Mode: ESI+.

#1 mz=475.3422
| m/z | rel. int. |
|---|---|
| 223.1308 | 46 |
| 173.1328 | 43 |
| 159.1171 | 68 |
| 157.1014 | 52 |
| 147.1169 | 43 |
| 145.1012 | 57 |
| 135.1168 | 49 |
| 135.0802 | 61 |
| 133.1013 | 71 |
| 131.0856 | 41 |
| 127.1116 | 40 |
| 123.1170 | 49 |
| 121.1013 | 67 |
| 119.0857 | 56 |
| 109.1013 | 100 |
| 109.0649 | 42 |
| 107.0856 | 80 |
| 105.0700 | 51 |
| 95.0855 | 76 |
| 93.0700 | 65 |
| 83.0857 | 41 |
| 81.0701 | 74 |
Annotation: Best ion formula, uncertain: C29H47O5+. Estimated probability 0.67. Elutes at 9.9 min.
Assigned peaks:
81.0701 C6H9+
83.0857 C6H11+
93.0700 C7H9+
95.0855 C7H11+
105.0700 C8H9+
107.0856 C8H11+
109.0649 C7H9O+
109.1013 C8H13+
119.0857 C9H11+
121.1013 C9H13+
123.1170 C9H15+
127.1116 C8H15O+
131.0856 C10H11+
135.1168 C10H15+
147.1169 C11H15+
159.1171 C12H15+
173.1328 C13H17+

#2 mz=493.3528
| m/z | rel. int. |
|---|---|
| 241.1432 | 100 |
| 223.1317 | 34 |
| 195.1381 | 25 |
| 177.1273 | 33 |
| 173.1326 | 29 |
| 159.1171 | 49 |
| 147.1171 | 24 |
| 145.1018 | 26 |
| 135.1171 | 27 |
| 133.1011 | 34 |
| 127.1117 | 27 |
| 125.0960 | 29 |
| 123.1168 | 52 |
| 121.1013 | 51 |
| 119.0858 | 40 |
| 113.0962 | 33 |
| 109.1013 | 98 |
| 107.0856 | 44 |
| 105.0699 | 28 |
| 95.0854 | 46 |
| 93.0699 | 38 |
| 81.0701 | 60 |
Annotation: The ion is C29H49O6+. Estimated probability 1.00. Elutes at 9.9 min.
Assigned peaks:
81.0701 C6H9+
93.0699 C7H9+
95.0854 C7H11+
105.0699 C8H9+
107.0856 C8H11+
109.1013 C8H13+
113.0962 C7H13O+
119.0858 C9H11+
121.1013 C9H13+
123.1168 C9H15+
125.0960 C8H13O+
127.1117 C8H15O+
135.1171 C10H15+
147.1171 C11H15+
159.1171 C12H15+
173.1326 C13H17+
177.1273 C12H17O+
195.1381 C12H19O2+
241.1432 C13H21O4+

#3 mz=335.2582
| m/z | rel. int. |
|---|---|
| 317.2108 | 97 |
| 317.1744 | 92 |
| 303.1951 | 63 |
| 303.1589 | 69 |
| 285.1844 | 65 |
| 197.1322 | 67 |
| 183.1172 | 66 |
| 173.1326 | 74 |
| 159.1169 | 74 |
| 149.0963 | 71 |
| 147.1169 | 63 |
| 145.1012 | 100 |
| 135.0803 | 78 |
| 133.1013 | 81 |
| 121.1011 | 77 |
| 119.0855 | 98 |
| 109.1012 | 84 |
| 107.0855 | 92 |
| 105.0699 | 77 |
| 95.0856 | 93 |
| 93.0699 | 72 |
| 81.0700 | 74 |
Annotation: The ion is C21H35O3+. Estimated probability 1.00. Elutes at 9.9 min.
Assigned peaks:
81.0700 C6H9+
93.0699 C7H9+
95.0856 C7H11+
105.0699 C8H9+
107.0855 C8H11+
109.1012 C8H13+
119.0855 C9H11+
121.1011 C9H13+
147.1169 C11H15+
149.0963 C10H13O+
159.1169 C12H15+
173.1326 C13H17+
183.1172 C14H15+

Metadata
Source given for the study: environmental samples
Instrument: Q Exactive
This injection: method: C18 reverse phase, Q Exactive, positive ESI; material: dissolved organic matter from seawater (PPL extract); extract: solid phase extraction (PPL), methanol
Data set: Lab ETNP 2017 and 2018
MassIVE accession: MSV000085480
